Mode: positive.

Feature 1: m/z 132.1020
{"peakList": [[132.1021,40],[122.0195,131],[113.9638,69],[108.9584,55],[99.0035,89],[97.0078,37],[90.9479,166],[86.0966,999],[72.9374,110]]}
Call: Ion C6H14NO2+, likely [M+H]+ of C6H13NO2; structure open. Likely class: Carboxylic acids and derivatives. RT = 3.4 min.
Chance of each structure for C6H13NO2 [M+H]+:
29% Leucine, CC(C)CC(N)C(=O)O
12% Isoleucine, CCC(C)C(N)C(=O)O
5% Norleucine, CCCCC(N)C(=O)O
54% not listed
Assigned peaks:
86.0966 = C5H12N+ (CH2O2 lost)
132.1021 = precursor

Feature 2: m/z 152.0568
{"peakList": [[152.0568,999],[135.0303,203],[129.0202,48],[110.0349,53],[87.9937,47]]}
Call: The ion is C5H6N5O+. RT = 4.2 min.
Assigned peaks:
110.0349 = C4H4N3O+ (CH2N2 lost)
135.0303 = C5H3N4O+ (NH3 lost)
152.0568 = precursor

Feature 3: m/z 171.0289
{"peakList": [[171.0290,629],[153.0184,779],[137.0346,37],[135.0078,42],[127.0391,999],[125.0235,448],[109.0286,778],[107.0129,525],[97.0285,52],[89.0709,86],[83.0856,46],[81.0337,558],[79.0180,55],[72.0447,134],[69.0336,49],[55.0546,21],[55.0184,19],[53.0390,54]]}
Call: [M+H]+, C7H6O5, O=C(O)c1cc(O)c(O)c(O)c1, Gallic acid [level 2]. Class: Benzene and substituted derivatives. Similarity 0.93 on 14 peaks. RT = 4.3 min.
Assigned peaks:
53.0390 = C4H5+
55.0184 = C3H3O+
69.0336 = C4H5O+
81.0337 = C5H5O+ (C2H2O4 lost)
97.0285 = C5H5O2+ (C2H2O3 lost)
109.0286 = C6H5O2+ (CH2O3 lost)
125.0235 = C6H5O3+ (CH2O2 lost)
127.0391 = C6H7O3+ (CO2 lost)
153.0184 = C7H5O4+ (H2O lost)
171.0290 = precursor

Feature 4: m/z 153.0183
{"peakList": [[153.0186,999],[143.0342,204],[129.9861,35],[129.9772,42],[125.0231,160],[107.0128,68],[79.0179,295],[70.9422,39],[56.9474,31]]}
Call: Gallic acid, O=C(O)c1cc(O)c(O)c(O)c1; C7H6O5, [M+H-H2O]+. No standard was run. RT = 4.3 min.
Chance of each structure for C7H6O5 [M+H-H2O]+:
94% Gallic acid, O=C(O)c1cc(O)c(O)c(O)c1
6% not listed
Assigned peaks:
79.0179 = C5H3O+ (C2H2O3 lost)
125.0231 = C6H5O3+ (CO lost)
153.0186 = precursor

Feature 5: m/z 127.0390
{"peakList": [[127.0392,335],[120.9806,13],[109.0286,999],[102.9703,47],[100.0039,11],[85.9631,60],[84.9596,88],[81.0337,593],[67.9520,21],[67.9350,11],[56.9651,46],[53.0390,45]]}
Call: The ion is C6H7O3+. Possibly formed in the source. RT = 4.4 min.
Assigned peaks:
53.0390 = C4H5+ (C2H2O3 lost)
81.0337 = C5H5O+ (CH2O2 lost)
109.0286 = C6H5O2+ (H2O lost)
127.0392 = precursor

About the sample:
Instrument: Thermo Q-Exactive Focus
Study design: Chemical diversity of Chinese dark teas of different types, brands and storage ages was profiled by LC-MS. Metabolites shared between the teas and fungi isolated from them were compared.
Run type: pooled QC
Project: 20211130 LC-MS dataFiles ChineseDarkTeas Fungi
